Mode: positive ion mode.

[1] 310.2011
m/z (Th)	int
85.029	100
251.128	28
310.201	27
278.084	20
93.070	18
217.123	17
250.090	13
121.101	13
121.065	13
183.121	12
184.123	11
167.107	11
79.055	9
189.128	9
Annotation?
acylcarnitine; CAR 10:3; C17H27NO4; [M+H]+. tR 211 s.
Annotated peaks: 79.055 C6H7+; 85.029 C4H5O2+; 93.070 C7H9+; 121.065 C8H9O+; 121.101 C9H13+; 167.107 C10H15O2+; 189.128 C13H17O+; 217.123 C14H17O2+ (C3H11NO2 lost); 251.128 C14H19O4+ (C3H9N lost); 310.201 C17H28NO4+ precursor

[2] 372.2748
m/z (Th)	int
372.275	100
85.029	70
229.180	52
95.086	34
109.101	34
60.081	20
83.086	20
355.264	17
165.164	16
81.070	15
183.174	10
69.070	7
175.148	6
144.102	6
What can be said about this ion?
Fragments are those of a acylcarnitine. Mass fits CAR 13:1;O, C20H37NO5, as [M+H]+. The places of the oxygens and of any double bond are not determined. tR 213 s.
Annotated peaks: 60.081 C3H10N+; 69.070 C5H9+; 81.070 C6H9+; 83.086 C6H11+; 85.029 C4H5O2+; 95.086 C7H11+; 109.101 C8H13+; 144.102 C7H14NO2+; 165.164 C12H21+; 175.148 C13H19+; 183.174 C12H23O+; 229.180 C13H25O3+; 372.275 C20H38NO5+ precursor

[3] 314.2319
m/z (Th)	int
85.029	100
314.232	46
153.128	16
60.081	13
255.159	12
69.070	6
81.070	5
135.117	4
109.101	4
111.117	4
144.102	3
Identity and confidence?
Lipid: CAR 10:1 (C17H31NO4, [M+H]+). The chain is known only by its carbons and double bonds. tR 213 s.
Annotated peaks: 60.081 C3H10N+; 69.070 C5H9+; 81.070 C6H9+; 85.029 C4H5O2+; 109.101 C8H13+; 135.117 C10H15+; 153.128 C10H17O+; 255.159 C14H23O4+ (C3H9N lost); 314.232 C17H32NO4+ precursor

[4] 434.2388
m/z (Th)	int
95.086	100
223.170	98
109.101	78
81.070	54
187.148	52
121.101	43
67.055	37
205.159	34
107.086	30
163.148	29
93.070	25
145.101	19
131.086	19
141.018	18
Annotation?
C20H36NO9+; most likely C20H32O9 as [M+NH4]+. No structure assigned. Confidence 0.98. tR 214 s.
Annotated peaks: 67.055 C5H7+; 81.070 C6H9+; 93.070 C7H9+; 95.086 C7H11+; 107.086 C8H11+; 109.101 C8H13+; 121.101 C9H13+; 131.086 C10H11+; 141.018 C6H5O4+; 145.101 C11H13+; 163.148 C12H19+; 187.148 C14H19+; 205.159 C14H21O+; 223.170 C14H23O2+

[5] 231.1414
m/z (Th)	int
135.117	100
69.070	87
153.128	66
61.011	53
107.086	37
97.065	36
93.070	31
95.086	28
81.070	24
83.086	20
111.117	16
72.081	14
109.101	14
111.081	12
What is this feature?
Composition C12H23O2S+; not identified further. Confidence 0.99. tR 212 s.
Annotated peaks: 61.011 C2H5S+; 69.070 C5H9+; 81.070 C6H9+; 83.086 C6H11+; 93.070 C7H9+; 95.086 C7H11+; 97.065 C6H9O+; 107.086 C8H11+; 109.101 C8H13+; 111.081 C7H11O+; 111.117 C8H15+; 135.117 C10H15+ (C2H8O2S lost); 153.128 C10H17O+ (C2H6OS lost)

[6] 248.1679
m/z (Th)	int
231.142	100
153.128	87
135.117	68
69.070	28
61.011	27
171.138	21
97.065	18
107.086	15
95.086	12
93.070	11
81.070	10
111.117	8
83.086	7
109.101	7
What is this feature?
Composition C12H26NO2S+; not identified further. Confidence 0.98. tR 214 s.
Annotated peaks: 61.011 C2H5S+; 69.070 C5H9+; 81.070 C6H9+; 83.086 C6H11+; 93.070 C7H9+; 95.086 C7H11+; 97.065 C6H9O+; 107.086 C8H11+; 109.101 C8H13+; 111.117 C8H15+; 135.117 C10H15+; 153.128 C10H17O+ (C2H9NOS lost); 171.138 C10H19O2+ (C2H7NS lost); 231.142 C12H23O2S+ (NH3 lost)

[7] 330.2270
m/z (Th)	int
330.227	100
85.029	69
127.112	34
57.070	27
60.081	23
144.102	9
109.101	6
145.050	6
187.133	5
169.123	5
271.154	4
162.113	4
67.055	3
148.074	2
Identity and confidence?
[M+H]+ of CAR 10:1;O, C17H31NO5 (rule-based lipid annotation). The places of the oxygens and of any double bond are not determined. tR 211 s.
Annotated peaks: 57.070 C4H9+; 60.081 C3H10N+; 85.029 C4H5O2+; 109.101 C8H13+; 127.112 C8H15O+; 144.102 C7H14NO2+; 145.050 C6H9O4+; 162.113 C7H16NO3+; 169.123 C10H17O2+; 187.133 C10H19O3+; 271.154 C14H23O5+ (C3H9N lost); 330.227 C17H32NO5+ precursor

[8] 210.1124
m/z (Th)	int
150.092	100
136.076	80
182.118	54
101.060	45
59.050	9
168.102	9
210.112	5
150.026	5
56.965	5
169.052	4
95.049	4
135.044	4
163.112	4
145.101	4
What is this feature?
Composition C11H16NO3+; not identified further. Confidence 0.99. tR 211 s.
Annotated peaks: 59.050 C3H7O+; 101.060 C5H9O2+; 136.076 C8H10NO+ (C3H6O2 lost); 150.092 C9H12NO+ (C2H4O2 lost); 168.102 C9H14NO2+ (C2H2O lost); 182.118 C10H16NO2+ (CO lost); 210.112 C11H16NO3+ precursor

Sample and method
Sample origin: Homo sapiens
MS platform: Q Exactive
Study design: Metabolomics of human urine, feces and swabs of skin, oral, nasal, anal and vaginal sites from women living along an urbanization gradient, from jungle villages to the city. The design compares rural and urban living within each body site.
Extract: methanol
Material: urine
Method: C18 positive ESI, Q Exactive
Clinical group: healthy
Data set: Amerindians UrbanizationGradient
Tags: feces, urine, skin, urban
